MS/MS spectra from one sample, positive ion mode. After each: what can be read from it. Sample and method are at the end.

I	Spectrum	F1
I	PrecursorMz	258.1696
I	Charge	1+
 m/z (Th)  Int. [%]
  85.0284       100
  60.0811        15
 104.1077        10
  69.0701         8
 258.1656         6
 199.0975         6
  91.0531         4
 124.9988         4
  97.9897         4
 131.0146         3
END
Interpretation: Lipid: CAR 6:1 (C13H23NO4, [M+H]+).
Peak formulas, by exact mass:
60.0811: C3H10N+
69.0701: C5H9+
85.0284: C4H5O2+
91.0531: C7H7+
104.1077: C5H14NO+

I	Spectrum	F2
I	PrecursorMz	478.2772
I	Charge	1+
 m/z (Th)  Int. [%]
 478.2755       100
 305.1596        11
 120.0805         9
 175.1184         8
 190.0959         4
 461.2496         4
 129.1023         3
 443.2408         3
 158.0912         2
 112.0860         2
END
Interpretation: C22H36N7O5+; most likely C22H35N7O5 as [M+H]+. No structure assigned. Class: Polypeptides.
Chance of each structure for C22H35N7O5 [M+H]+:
CC(C)C(NC(=O)CN)C(=O)NC(Cc1ccccc1)C(=O)NC(CCCN=C(N)N)C(=O)O 18%
not listed 82%
Peak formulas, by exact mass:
112.0860: C5H10N3+
120.0805: C8H10N+
129.1023: C6H13N2O+
158.0912: C6H12N3O2+
175.1184: C6H15N4O2+
190.0959: C8H10N6+•
305.1596: C15H21N4O3+
443.2408: C22H31N6O4+
461.2496: C22H33N6O5+
478.2755: precursor

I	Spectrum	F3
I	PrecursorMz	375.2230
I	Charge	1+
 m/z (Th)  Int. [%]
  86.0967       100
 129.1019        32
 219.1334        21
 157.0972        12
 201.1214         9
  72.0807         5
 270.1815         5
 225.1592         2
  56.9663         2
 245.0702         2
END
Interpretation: C16H31N4O6+; most likely C16H30N4O6 as [M+H]+. No structure assigned. Class: Polypeptides.
Chance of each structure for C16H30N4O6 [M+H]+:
CC(C)CC(NC(=O)C(NC(=O)CN)C(C)C)C(=O)NC(CO)C(=O)O (in silico) 6%
CCC(C)C(NC(=O)C(NC(=O)CN)C(C)C)C(=O)NC(CO)C(=O)O (in silico) 4%
not listed 90%
Peak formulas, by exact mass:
72.0807: C4H10N+
86.0967: C5H12N+
129.1019: C6H13N2O+
157.0972: C7H13N2O2+
219.1334: C9H19N2O4+
270.1815: C13H24N3O3+

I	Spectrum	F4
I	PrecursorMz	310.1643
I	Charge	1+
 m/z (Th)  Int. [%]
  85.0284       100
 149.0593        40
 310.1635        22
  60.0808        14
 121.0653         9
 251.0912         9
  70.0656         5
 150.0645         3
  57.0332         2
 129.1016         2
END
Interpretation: Composition C16H24NO5+; not identified further. Class: Fatty Acyls.
Peak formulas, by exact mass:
60.0808: C3H10N+
70.0656: C4H8N+
85.0284: C4H5O2+
121.0653: C8H9O+
149.0593: C9H9O2+
251.0912: C13H15O5+
310.1635: precursor

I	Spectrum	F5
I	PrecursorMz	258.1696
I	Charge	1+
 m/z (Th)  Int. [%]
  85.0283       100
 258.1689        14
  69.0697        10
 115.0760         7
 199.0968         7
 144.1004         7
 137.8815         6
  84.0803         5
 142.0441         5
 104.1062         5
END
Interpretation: Fragments are those of a acylcarnitine. Mass fits CAR 6:1, C13H23NO4, as [M+H]+. The chain is known only by its carbons and double bonds.
Peak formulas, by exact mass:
69.0697: C5H9+
84.0803: C5H10N+
85.0283: C4H5O2+
104.1062: C5H14NO+
115.0760: C6H11O2+
199.0968: C10H15O4+
258.1689: precursor

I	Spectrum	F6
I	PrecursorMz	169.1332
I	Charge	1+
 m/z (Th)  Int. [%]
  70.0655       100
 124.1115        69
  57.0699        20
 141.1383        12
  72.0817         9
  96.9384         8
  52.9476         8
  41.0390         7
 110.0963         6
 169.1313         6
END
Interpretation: Composition C9H17N2O+; not identified further.
Chance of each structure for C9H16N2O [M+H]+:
CC1(C)CNC(=O)C2CCCN21 7%
CC1(C)CN2CCCC2C(=O)N1 (in silico) 7%
CC(C)C1NC(=O)C2CCCN21 (in silico) 3%
not listed 83%
Peak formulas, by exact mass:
41.0390: C3H5+
57.0699: C4H9+
70.0655: C4H8N+
110.0963: C7H12N+
124.1115: C8H14N+
141.1383: C8H17N2+
169.1313: precursor

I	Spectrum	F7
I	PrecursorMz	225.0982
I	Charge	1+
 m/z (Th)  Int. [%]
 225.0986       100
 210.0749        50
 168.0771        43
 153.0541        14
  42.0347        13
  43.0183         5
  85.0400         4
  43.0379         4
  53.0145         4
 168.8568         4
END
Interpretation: C9H13N4O3+; most likely C9H12N4O3 as [M+H]+. No structure assigned.
Chance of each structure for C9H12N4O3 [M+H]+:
Theacrine, Cn1c(=O)c2c(n(C)c1=O)n(C)c(=O)n2C 47%
not listed 53%
Peak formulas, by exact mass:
42.0347: C2H4N+
43.0183: C2H3O+
85.0400: C3H5N2O+
168.0771: C7H10N3O2+
210.0749: C8H10N4O3+•
225.0986: precursor

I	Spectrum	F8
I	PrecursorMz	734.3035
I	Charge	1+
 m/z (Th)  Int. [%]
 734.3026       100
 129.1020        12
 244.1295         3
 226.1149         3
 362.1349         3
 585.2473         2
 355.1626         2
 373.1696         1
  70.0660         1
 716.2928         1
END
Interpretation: C29H48N7O13S+; most likely C29H47N7O13S as [M+H]+. No structure assigned.
Peak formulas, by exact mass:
129.1020: C6H13N2O+
226.1149: C5H16N5O5+
716.2928: C29H46N7O12S+
734.3026: precursor

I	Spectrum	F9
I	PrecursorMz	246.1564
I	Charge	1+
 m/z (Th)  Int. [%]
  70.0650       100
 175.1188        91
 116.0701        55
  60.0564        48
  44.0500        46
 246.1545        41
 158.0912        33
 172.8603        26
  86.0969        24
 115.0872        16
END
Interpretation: C9H20N5O3+; most likely C9H19N5O3 as [M+H]+. No structure assigned.
Chance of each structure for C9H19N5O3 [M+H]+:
alanylarginine, CC(N)C(=O)NC(CCCN=C(N)N)C(=O)O 39%
Arginylalanine, CC(NC(=O)C(N)CCCNC(=N)N)C(=O)O 9%
not listed 52%
Peak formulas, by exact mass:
44.0500: C2H6N+
70.0650: C4H8N+
86.0969: C5H12N+
115.0872: C5H11N2O+
116.0701: C5H10NO2+
158.0912: C6H12N3O2+
175.1188: C6H15N4O2+
246.1545: precursor

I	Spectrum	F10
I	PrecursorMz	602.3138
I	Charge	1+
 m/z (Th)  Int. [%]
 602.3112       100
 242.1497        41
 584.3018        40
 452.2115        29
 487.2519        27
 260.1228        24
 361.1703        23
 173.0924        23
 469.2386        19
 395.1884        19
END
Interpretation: C25H44N7O10+; most likely C25H43N7O10 as [M+H]+. No structure assigned.
Peak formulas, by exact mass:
173.0924: C7H13N2O3+
242.1497: C11H20N3O3+
260.1228: C10H18N3O5+
361.1703: C14H25N4O7+
452.2115: C20H30N5O7+
469.2386: C20H33N6O7+
584.3018: C25H42N7O9+
602.3112: precursor

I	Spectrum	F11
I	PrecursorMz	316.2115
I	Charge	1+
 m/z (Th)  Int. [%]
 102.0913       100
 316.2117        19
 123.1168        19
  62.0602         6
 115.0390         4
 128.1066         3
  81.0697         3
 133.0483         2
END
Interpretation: C16H30NO5+; most likely C16H29NO5 as [M+H]+. No structure assigned. Class: Fatty Acyls.
Chance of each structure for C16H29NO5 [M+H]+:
COC(=O)CCC(=O)OCCN1C(C)(C)CC(O)CC1(C)C 11%
CC1(C)CC(OC(=O)CCCC(=O)O)CC(C)(C)N1CCO (in silico) 3%
COC(=O)CCC(=O)OC1CC(C)(C)N(CCO)C(C)(C)C1 (in silico) 3%
not listed 83%
Peak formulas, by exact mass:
62.0602: C2H8NO+
102.0913: C5H12NO+
123.1168: C9H15+
316.2117: precursor

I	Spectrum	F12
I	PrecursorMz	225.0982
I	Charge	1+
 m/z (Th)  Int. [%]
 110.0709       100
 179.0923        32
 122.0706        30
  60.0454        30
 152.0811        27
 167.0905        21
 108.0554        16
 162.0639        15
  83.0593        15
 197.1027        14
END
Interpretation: Composition C9H13N4O3+; not identified further.
Peak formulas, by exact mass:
83.0593: C4H7N2+
108.0554: C5H6N3+
110.0709: C5H8N3+
122.0706: C6H8N3+
152.0811: C7H10N3O+
179.0923: C8H11N4O+
197.1027: C8H13N4O2+

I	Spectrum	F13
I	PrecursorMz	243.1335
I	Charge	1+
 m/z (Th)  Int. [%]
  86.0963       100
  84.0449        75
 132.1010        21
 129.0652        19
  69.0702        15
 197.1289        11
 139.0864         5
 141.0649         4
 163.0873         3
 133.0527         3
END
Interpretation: Composition C11H19N2O4+; not identified further.
Peak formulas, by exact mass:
69.0702: C5H9+
84.0449: C4H6NO+
86.0963: C5H12N+
129.0652: C5H9N2O2+
132.1010: C6H14NO2+
139.0864: C7H11N2O+
141.0649: C6H9N2O2+
197.1289: C10H17N2O2+

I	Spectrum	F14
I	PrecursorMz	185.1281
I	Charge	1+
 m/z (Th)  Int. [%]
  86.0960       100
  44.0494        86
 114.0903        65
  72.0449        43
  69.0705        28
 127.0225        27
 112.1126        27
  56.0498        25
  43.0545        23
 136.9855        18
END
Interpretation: Composition C9H17N2O2+; not identified further.
Peak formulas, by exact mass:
43.0545: C3H7+
44.0494: C2H6N+
56.0498: C3H6N+
69.0705: C5H9+
72.0449: C3H6NO+
86.0960: C5H12N+
112.1126: C7H14N+
114.0903: C6H12NO+

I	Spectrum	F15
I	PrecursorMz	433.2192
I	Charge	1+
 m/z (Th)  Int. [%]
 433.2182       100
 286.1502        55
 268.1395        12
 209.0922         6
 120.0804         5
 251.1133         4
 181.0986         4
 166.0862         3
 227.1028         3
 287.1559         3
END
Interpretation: C20H29N6O5+; most likely C20H28N6O5 as [M+H]+. No structure assigned.
Chance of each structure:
N=C(N)NCCCC(NC(=O)C1CCC(=O)N1)C(=O)NC(Cc1ccccc1)C(=O)O as [M+H]+ (in silico) 14%
Glu-Arg-Phe, NC(N)=NCCCC(NC(=O)C(N)CCC(=O)O)C(=O)NC(Cc1ccccc1)C(=O)O as [M+H-H2O]+ 4%
not listed 82%
Peak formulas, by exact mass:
120.0804: C8H10N+
166.0862: C9H12NO2+
209.0922: C10H13N2O3+
251.1133: C11H15N4O3+
268.1395: C11H18N5O3+
286.1502: C11H20N5O4+
433.2182: precursor

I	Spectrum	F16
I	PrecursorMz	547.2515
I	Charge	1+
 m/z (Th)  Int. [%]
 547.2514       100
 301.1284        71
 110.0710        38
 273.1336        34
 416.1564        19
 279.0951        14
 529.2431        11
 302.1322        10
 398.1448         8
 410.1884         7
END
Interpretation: C25H35N6O8+; most likely C25H34N6O8 as [M+H]+. No structure assigned.
Chance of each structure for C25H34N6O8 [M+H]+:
CCC(C)C(NC(=O)C(CC(=O)O)NC(=O)C(Cc1ccc(O)cc1)NC(=O)C(N)Cc1cnc[nH]1)C(=O)O (in silico) 11%
CC(C)CC(NC(=O)C(CC(=O)O)NC(=O)C(Cc1ccc(O)cc1)NC(=O)C(N)Cc1cnc[nH]1)C(=O)O (in silico) 10%
not listed 79%
Peak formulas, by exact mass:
110.0710: C5H8N3+
398.1448: C19H20N5O5+
410.1884: C17H26N6O6+•
416.1564: C19H22N5O6+
547.2514: precursor

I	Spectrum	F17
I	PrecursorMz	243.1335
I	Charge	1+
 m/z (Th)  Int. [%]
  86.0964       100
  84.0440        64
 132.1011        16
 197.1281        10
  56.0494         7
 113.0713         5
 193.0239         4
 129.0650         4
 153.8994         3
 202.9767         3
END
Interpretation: Composition C11H19N2O4+; not identified further. Class: Carboxylic acids and derivatives.
Peak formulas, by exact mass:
56.0494: C3H6N+
84.0440: C4H6NO+
86.0964: C5H12N+
113.0713: C5H9N2O+
129.0650: C5H9N2O2+
132.1011: C6H14NO2+
197.1281: C10H17N2O2+

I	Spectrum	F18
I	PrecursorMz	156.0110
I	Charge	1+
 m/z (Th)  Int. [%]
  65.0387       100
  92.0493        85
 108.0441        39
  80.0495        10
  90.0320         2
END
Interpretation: Composition C6H6NO2S+; not identified further.
Peak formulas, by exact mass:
65.0387: C5H5+
80.0495: C5H6N+
92.0493: C6H6N+
108.0441: C6H6NO+

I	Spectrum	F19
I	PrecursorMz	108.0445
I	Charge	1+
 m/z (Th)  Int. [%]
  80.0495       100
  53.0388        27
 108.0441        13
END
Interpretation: Composition C6H6NO+; not identified further.
Peak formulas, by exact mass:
53.0388: C4H5+
80.0495: C5H6N+
108.0441: precursor

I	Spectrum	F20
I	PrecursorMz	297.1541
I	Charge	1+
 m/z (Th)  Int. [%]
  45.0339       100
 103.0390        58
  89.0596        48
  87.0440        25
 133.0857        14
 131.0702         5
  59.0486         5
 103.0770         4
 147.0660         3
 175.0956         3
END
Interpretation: C12H25O8+; most likely C12H24O8 as [M+H]+. No structure assigned.
Peak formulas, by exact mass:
45.0339: C2H5O+
59.0486: C3H7O+
87.0440: C4H7O2+
89.0596: C4H9O2+
103.0390: C4H7O3+
131.0702: C6H11O3+
133.0857: C6H13O3+

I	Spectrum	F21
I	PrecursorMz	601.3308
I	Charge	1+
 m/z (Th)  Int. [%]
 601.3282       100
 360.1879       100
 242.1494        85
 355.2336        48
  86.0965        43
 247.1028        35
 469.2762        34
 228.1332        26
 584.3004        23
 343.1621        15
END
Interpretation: C25H45N8O9+; most likely C25H44N8O9 as [M+H]+. No structure assigned.
Peak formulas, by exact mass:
86.0965: C5H12N+
228.1332: C10H18N3O3+
242.1494: C11H20N3O3+
247.1028: C8H15N4O5+
360.1879: C14H26N5O6+
469.2762: C21H37N6O6+
584.3004: C25H42N7O9+
601.3282: precursor

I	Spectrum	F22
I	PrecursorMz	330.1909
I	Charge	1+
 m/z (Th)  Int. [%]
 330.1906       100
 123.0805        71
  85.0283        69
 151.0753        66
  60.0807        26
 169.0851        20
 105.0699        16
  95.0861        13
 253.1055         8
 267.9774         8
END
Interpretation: CAR 9:2;O2, C16H27NO6, [M+H]+; acylcarnitine by its class-specific fragments.
Peak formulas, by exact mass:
60.0807: C3H10N+
85.0283: C4H5O2+
95.0861: C7H11+
105.0699: C8H9+
123.0805: C8H11O+
151.0753: C9H11O2+
169.0851: C9H13O3+
253.1055: C13H17O5+
330.1906: precursor

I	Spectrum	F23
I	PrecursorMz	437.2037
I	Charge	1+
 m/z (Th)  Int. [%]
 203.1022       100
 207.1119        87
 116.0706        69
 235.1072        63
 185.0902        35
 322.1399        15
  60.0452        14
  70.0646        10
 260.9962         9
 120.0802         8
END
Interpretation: C20H29N4O7+; most likely C20H28N4O7 as [M+H]+. No structure assigned.
Chance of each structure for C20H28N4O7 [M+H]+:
NC(CO)C(=O)NC(Cc1ccccc1)C(=O)NC(CO)C(=O)N1CCCC1C(=O)O (in silico) 17%
not listed 83%
Peak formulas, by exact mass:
60.0452: C2H6NO+
70.0646: C4H8N+
116.0706: C5H10NO2+
120.0802: C8H10N+
203.1022: C8H15N2O4+
207.1119: C11H15N2O2+
235.1072: C12H15N2O3+
322.1399: C15H20N3O5+

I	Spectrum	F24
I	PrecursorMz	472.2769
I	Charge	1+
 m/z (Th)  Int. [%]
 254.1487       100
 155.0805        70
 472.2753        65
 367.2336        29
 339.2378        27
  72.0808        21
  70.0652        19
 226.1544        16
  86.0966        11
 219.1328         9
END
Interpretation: C21H38N5O7+; most likely C21H37N5O7 as [M+H]+. No structure assigned.
Chance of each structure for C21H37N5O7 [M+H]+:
CCC(C)C(NC(=O)C(NC(=O)CNC(=O)C1CCCN1)C(C)C)C(=O)NC(CO)C(=O)O (in silico) 10%
CC(C)CC(NC(=O)C(NC(=O)CNC(=O)C1CCCN1)C(C)C)C(=O)NC(CO)C(=O)O (in silico) 4%
not listed 86%
Peak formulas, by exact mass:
70.0652: C4H8N+
72.0808: C4H10N+
86.0966: C5H12N+
155.0805: C7H11N2O2+
219.1328: C9H19N2O4+
226.1544: C11H20N3O2+
254.1487: C12H20N3O3+
367.2336: C18H31N4O4+
472.2753: precursor

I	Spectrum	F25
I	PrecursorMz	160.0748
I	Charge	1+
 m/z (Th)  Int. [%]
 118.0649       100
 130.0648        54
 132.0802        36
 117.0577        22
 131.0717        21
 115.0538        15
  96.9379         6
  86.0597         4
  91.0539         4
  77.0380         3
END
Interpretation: Composition C10H10NO+; not identified further.
Peak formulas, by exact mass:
115.0538: C9H7+
117.0577: C8H7N+•
118.0649: C8H8N+
130.0648: C9H8N+
131.0717: C9H9N+•
132.0802: C9H10N+

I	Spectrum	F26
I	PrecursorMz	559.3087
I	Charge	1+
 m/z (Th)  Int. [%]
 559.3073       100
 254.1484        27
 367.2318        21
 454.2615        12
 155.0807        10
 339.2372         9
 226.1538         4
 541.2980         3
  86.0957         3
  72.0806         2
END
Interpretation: C24H43N6O9+; most likely C24H42N6O9 as [M+H]+. No structure assigned.
Chance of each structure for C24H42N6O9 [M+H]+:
CC(C)CC(NC(=O)C(NC(=O)CNC(=O)C1CCCN1)C(C)C)C(=O)NC(CO)C(=O)NC(CO)C(=O)O 23%
CCC(C)C(NC(=O)C(NC(=O)CNC(=O)C1CCCN1)C(C)C)C(=O)NC(CO)C(=O)NC(CO)C(=O)O (in silico) 4%
not listed 73%
Peak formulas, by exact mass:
72.0806: C4H10N+
86.0957: C5H12N+
155.0807: C7H11N2O2+
226.1538: C11H20N3O2+
254.1484: C12H20N3O3+
541.2980: C24H41N6O8+
559.3073: precursor

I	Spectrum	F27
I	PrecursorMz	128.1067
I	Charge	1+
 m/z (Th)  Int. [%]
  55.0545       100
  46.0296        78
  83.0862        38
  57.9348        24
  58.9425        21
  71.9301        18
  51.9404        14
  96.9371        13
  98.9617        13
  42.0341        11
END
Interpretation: C7H14NO+; most likely C7H13NO as [M+H]+. No structure assigned.
Chance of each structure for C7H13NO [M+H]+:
N-Cyclohexylformamide, O=CNC1CCCCC1 42%
not listed 58%
Peak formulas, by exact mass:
42.0341: C2H4N+
46.0296: CH4NO+
55.0545: C4H7+
83.0862: C6H11+

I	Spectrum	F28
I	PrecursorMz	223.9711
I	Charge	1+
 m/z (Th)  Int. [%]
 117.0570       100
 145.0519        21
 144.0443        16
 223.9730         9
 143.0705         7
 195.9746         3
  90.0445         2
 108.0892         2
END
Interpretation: C9H7BrNO+; most likely C9H6BrNO as [M+H]+. No structure assigned.
Peak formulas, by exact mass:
117.0570: C8H7N+•
144.0443: C9H6NO+
145.0519: C9H7NO+•

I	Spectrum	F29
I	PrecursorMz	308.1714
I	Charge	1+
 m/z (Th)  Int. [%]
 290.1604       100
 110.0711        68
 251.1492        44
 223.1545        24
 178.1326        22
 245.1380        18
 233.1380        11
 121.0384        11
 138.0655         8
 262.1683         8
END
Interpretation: C14H22N5O3+; most likely C14H21N5O3 as [M+H]+. No structure assigned.
Chance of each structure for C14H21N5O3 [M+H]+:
CC(C)CC1NC(=O)CNC(=O)C(Cc2cnc[nH]2)NC1=O (in silico) 11%
CC(C)CC1NC(=O)C(Cc2cnc[nH]2)NC(=O)CNC1=O (in silico) 9%
not listed 80%
Peak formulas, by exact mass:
110.0711: C5H8N3+
138.0655: C6H8N3O+
178.1326: C10H16N3+
223.1545: C11H19N4O+
233.1380: C12H17N4O+
245.1380: C13H17N4O+
251.1492: C12H19N4O2+
290.1604: C14H20N5O2+

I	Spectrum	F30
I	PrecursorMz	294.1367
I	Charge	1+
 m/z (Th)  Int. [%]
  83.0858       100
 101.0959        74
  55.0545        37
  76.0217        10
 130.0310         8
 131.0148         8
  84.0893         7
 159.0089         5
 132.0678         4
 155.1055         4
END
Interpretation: Composition C12H24NO5S+; not identified further. Class: Carboxylic acids and derivatives.
Peak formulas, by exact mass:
55.0545: C4H7+
76.0217: C2H6NS+
83.0858: C6H11+
101.0959: C6H13O+
130.0310: C5H8NOS+

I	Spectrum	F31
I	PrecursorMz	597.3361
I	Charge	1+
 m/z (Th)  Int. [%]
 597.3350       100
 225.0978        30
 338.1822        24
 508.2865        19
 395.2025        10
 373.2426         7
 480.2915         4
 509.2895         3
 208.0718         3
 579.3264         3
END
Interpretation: C26H45N8O8+; most likely C26H44N8O8 as [M+H]+. No structure assigned.
Peak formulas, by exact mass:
208.0718: C9H10N3O3+
225.0978: C9H13N4O3+
338.1822: C15H24N5O4+
373.2426: C17H33N4O5+
395.2025: C17H27N6O5+
480.2915: C22H38N7O5+
508.2865: C23H38N7O6+
579.3264: C26H43N8O7+
597.3350: precursor

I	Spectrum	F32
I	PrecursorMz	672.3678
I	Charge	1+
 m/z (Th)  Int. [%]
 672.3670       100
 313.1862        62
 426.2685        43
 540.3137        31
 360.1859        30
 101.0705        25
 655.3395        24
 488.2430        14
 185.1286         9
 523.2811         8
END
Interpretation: C28H50N9O10+; most likely C28H49N9O10 as [M+H]+. No structure assigned.
Peak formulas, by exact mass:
101.0705: C4H9N2O+
185.1286: C9H17N2O2+
523.2811: C19H39N8O9+
540.3137: C24H42N7O7+
655.3395: C28H47N8O10+
672.3670: precursor

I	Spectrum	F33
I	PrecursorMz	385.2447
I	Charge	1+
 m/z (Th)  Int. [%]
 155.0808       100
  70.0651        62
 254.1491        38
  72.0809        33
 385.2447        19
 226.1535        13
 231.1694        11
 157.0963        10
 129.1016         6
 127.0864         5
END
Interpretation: C18H33N4O5+; most likely C18H32N4O5 as [M+H]+. No structure assigned.
Chance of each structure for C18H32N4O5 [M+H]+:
CC(C)CC(NC(=O)C(NC(=O)CNC(=O)C1CCCN1)C(C)C)C(=O)O (in silico) 10%
CCC(C)C(NC(=O)C(NC(=O)CNC(=O)C1CCCN1)C(C)C)C(=O)O (in silico) 7%
not listed 83%
Peak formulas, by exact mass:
70.0651: C4H8N+
72.0809: C4H10N+
127.0864: C6H11N2O+
129.1016: C6H13N2O+
155.0808: C7H11N2O2+
157.0963: C7H13N2O2+
226.1535: C11H20N3O2+
231.1694: C11H23N2O3+
254.1491: C12H20N3O3+
385.2447: precursor

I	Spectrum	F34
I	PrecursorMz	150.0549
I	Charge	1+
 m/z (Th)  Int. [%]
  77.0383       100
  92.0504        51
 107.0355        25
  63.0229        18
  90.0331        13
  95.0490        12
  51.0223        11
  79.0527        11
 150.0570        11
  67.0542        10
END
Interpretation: Composition C8H8NO2+; not identified further.
Chance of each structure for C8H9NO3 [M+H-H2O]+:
2-Amino-3-methoxybenzoic acid, COc1cccc(C(=O)O)c1N 16%
not listed 84%
Peak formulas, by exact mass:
51.0223: C4H3+
63.0229: C5H3+
67.0542: C5H7+
77.0383: C6H5+
90.0331: C6H4N+
95.0490: C6H7O+
107.0355: C6H5NO+•

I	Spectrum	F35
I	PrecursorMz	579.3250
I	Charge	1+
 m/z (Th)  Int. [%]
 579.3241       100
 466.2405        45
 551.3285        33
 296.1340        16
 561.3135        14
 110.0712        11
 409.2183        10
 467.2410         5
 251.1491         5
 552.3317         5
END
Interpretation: C26H43N8O7+; most likely C26H42N8O7 as [M+H]+. No structure assigned.
Peak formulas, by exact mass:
110.0712: C5H8N3+
296.1340: C12H18N5O4+
409.2183: C18H29N6O5+
466.2405: C20H32N7O6+
551.3285: C25H43N8O6+
561.3135: C26H41N8O6+
579.3241: precursor

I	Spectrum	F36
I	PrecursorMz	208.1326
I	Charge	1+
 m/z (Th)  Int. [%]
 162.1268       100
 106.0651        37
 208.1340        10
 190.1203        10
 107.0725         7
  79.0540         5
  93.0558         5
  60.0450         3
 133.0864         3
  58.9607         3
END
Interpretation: Composition C12H18NO2+; not identified further.
Peak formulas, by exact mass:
79.0540: C6H7+
106.0651: C7H8N+
162.1268: C11H16N+
208.1340: precursor

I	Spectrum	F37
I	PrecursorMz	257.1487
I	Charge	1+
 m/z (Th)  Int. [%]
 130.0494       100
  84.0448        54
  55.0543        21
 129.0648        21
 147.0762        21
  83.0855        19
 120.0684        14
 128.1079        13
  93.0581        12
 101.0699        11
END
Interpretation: Composition C12H21N2O4+; not identified further.
Chance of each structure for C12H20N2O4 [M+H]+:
N(2)-[(2E)-3-methylhex-2-enoyl]-glutamine, CCCC(C)=CC(=O)NC(CCC(N)=O)C(=O)O 17%
5-amino-2-(hept-2-enoylamino)-5-oxopentanoic acid, CCCCC=CC(=O)NC(CCC(N)=O)C(=O)O (in silico) 6%
not listed 77%
Peak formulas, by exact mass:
55.0543: C4H7+
83.0855: C6H11+
84.0448: C4H6NO+
101.0699: C4H9N2O+
120.0684: C7H8N2+•
129.0648: C5H9N2O2+
130.0494: C5H8NO3+
147.0762: C5H11N2O3+

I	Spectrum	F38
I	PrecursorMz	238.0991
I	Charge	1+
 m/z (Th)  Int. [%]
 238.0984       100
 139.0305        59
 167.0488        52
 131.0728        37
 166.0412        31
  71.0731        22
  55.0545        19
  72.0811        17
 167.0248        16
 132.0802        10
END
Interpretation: Composition C13H17ClNO+; not identified further.
Peak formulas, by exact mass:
55.0545: C4H7+
72.0811: C4H10N+
131.0728: C9H9N+•
132.0802: C9H10N+
139.0305: C8H8Cl+
166.0412: C9H9ClN+
167.0248: C9H8ClO+
167.0488: C9H10ClN+•
238.0984: precursor

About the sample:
Source: Homo sapiens
Acquired on: 6545 Q-TOF LC/MS
Dataset: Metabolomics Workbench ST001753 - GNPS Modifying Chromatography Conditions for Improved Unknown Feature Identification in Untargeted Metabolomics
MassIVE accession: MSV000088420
